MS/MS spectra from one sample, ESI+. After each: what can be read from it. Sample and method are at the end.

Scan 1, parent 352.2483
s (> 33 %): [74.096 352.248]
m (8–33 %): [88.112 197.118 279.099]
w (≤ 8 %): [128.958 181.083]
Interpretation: Ion formula C20H34NO4+; adduct and structure open. Elutes at 157 s.

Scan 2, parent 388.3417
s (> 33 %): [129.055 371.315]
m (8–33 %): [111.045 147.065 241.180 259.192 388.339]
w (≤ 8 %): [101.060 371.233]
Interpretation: Ion formula C22H46NO4+; adduct and structure open. Likely class: Fatty Acyls. Elutes at 217 s.

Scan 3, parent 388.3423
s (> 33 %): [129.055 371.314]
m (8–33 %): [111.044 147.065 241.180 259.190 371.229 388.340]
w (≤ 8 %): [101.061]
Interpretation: Ion formula C22H46NO4+; adduct and structure open. Likely class: Fatty Acyls. Elutes at 247 s.

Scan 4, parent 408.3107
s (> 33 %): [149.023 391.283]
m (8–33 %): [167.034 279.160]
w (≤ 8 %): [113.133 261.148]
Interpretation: C24H42NO4+; most likely C24H38O4 as [M+NH4]+. No structure assigned. Likely class: Benzene and substituted derivatives. Elutes at 257 s.
Structure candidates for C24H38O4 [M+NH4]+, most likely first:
  30% Bis(2-ethylhexyl) terephthalate, CCCCC(CC)COC(=O)c1ccc(C(=O)OCC(CC)CCCC)cc1
  5% bis(2-ethylhexyl) benzene-1,3-dicarboxylate, CCCCC(CC)COC(=O)c1cccc(C(=O)OCC(CC)CCCC)c1
  65% something else

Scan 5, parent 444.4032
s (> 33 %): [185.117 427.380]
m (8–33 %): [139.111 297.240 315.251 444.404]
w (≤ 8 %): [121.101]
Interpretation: Ion formula C26H54NO4+; adduct and structure open. Elutes at 331 s.

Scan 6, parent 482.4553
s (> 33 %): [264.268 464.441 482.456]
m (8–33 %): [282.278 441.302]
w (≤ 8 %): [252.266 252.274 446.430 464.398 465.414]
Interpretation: Fragments are those of a ceramide. Mass fits Cer 18:1;O2/12:0, C30H59NO3, as [M+H]+. Double-bond positions are not determined. Elutes at 332 s.

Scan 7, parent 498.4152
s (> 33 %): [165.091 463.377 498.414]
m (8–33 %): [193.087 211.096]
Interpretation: Ion formula C29H56NO5+; adduct and structure open. Elutes at 333 s.

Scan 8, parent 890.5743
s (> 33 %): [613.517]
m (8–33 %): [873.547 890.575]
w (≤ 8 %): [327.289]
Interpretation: C46H85NO13P+; most likely C46H81O13P as [M+NH4]+. No structure assigned. Likely class: Glycerophospholipids. Elutes at 338 s.

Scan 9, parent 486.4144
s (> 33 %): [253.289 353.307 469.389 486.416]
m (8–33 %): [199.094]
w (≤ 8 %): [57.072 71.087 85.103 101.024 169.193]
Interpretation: C28H56NO5+; most likely C28H52O5 as [M+NH4]+. No structure assigned. Elutes at 347 s.

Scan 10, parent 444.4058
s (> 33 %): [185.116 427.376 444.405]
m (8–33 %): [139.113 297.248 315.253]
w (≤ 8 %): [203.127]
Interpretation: C26H54NO4+; most likely C26H50O4 as [M+NH4]+. No structure assigned. Elutes at 355 s.
Structure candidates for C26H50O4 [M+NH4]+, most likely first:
  30% Dioctyl sebacate, CCCCCCCCOC(=O)CCCCCCCCC(=O)OCCCCCCCC
  9% bis (2ethylhexyl) sebacate, CCCCC(CC)COC(=O)CCCCCCCCC(=O)OCC(CC)CCCC
  7% bis(6-methylheptyl) decanedioate, CC(C)CCCCCOC(=O)CCCCCCCCC(=O)OCCCCCC(C)C
  54% something else

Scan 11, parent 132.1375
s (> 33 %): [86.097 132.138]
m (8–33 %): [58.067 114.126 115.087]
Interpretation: C7H18NO+; most likely C7H17NO as [M+H]+. No structure assigned. Likely class: Organonitrogen compounds. Elutes at 407 s.

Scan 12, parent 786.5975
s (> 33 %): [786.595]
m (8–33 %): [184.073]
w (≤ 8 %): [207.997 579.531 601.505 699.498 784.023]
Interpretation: Level 3: PC 36:2 | C44H84NO8P | [M+H]+. Sum composition; the individual chains are not resolved. Elutes at 408 s.

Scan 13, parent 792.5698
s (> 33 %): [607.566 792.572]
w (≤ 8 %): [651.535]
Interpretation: phosphatidylserine; PS 36:0; C42H82NO10P; [M+H]+. Sum composition; the individual chains are not resolved. Elutes at 416 s.

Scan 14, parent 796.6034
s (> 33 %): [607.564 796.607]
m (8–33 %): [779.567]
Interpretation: phosphatidylglycerol (or its isomer BMP); PG 36:0; C42H83O10P; [M+NH4]+. Elutes at 421 s.

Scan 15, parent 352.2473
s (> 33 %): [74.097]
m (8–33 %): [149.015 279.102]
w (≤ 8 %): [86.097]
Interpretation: Ion formula C20H34NO4+; adduct and structure open. Elutes at 451 s.

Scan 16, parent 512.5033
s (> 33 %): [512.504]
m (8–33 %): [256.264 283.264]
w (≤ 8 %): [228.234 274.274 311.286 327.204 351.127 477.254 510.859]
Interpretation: Ion formula C32H66NO3+; adduct and structure open. Elutes at 455 s.

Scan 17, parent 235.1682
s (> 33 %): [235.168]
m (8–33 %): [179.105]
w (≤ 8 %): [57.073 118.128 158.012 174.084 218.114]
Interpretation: C15H23O2+; most likely C15H22O2 as [M+H]+. No structure assigned. Elutes at 478 s.
Structure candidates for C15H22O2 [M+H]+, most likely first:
  45% 3,5-Ditert-butyl-4-hydroxybenzaldehyde, CC(C)(C)c1cc(C=O)cc(C(C)(C)C)c1O
  23% 3,5-Di-tert-butylsalicylaldehyde, CC(C)(C)c1cc(C=O)c(O)c(C(C)(C)C)c1
  4% 3,5-Di-tert-butylbenzoic acid, CC(C)(C)c1cc(C(=O)O)cc(C(C)(C)C)c1
  28% something else

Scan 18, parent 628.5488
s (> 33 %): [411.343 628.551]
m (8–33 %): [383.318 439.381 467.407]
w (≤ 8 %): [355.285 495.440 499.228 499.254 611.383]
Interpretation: Lipid: TG 34:0 (C37H70O6, [M+NH4]+). Only the total of carbons and double bonds is known. Elutes at 498 s.

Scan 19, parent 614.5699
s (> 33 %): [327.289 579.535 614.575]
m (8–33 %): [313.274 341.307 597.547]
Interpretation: Lipid: DG 34:0 (C37H72O5, [M+NH4]+). Elutes at 503 s.

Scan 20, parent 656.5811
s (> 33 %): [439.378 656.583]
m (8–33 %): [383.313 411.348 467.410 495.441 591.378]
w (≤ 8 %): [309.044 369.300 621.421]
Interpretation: triacylglycerol; TG 36:0; C39H74O6; [M+NH4]+. Elutes at 525 s.

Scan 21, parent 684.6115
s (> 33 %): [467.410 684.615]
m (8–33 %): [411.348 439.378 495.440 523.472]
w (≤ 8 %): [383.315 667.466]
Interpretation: Lipid: TG 38:0 (C41H78O6, [M+NH4]+). Elutes at 548 s.

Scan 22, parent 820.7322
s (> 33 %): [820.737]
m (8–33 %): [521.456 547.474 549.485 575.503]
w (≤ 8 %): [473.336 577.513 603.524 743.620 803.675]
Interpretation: C51H98NO6+; most likely C51H94O6 as [M+NH4]+. No structure assigned. Likely class: Glycerolipids. Elutes at 607 s.

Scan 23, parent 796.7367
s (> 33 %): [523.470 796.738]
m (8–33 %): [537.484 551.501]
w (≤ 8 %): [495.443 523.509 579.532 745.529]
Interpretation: triacylglycerol; TG 46:0; C49H94O6; [M+NH4]+. Only the total of carbons and double bonds is known. Elutes at 620 s.

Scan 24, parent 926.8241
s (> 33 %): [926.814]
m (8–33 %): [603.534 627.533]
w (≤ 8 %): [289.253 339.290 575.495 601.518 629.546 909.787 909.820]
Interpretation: C59H108NO6+; most likely C59H104O6 as [M+NH4]+. No structure assigned. Likely class: Glycerolipids. Elutes at 632 s.

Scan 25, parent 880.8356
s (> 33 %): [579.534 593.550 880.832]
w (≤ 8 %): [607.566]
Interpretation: C55H110NO6+; most likely C55H106O6 as [M+NH4]+. No structure assigned. Likely class: Glycerolipids. Elutes at 660 s.

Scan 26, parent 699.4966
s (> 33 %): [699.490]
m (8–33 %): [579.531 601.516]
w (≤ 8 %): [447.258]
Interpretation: C37H73NaO8P+; most likely C37H73O8P as [M+Na]+. No structure assigned. Likely class: Glycerophospholipids. Elutes at 661 s.

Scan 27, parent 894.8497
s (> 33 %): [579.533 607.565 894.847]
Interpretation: C56H112NO6+; most likely C56H108O6 as [M+NH4]+. No structure assigned. Likely class: Glycerolipids. Elutes at 667 s.

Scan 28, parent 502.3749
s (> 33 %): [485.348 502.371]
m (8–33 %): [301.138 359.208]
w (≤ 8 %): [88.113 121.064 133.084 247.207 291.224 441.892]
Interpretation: C27H52NO7+; most likely C27H48O7 as [M+NH4]+. No structure assigned. Elutes at 695 s.
Structure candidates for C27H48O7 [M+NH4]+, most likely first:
  25% CCCCCCCCCc1ccc(OCCOCCOCCOCCOCCOCCO)cc1
  19% CCCCCCC(C)(C)c1ccc(OCCOCCOCCOCCOCCOCCO)cc1
  9% CCCCCCCCCc1ccccc1OCCOCCOCCOCCOCCOCCO
  47% something else

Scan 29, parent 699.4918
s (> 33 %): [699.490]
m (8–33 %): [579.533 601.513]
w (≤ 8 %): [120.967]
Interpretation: C37H73NaO8P+; most likely C37H73O8P as [M+Na]+. No structure assigned. Likely class: Glycerophospholipids. Elutes at 735 s.

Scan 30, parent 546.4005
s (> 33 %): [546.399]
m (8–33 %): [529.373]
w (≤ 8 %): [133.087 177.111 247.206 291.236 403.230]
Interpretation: C29H56NO8+; most likely C29H52O8 as [M+NH4]+. No structure assigned. Likely class: Benzene and substituted derivatives. Elutes at 737 s.
Structure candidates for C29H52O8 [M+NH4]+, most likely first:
  18% CCCCCCC(C)(C)c1ccc(OCCOCCOCCOCCOCCOCCOCCO)cc1
  15% CCCCCCCCCc1ccc(OCCOCCOCCOCCOCCOCCOCCO)cc1
  5% CCC(C)CCC(CC)c1ccc(OCCOCCOCCOCCOCCOCCOCCO)cc1
  4% CC(C)CCCCCCc1ccc(OCCOCCOCCOCCOCCOCCOCCO)cc1
  58% something else

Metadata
Sample metadata: run type: standard; material: lipid standards; method: positive mode QTOF
Data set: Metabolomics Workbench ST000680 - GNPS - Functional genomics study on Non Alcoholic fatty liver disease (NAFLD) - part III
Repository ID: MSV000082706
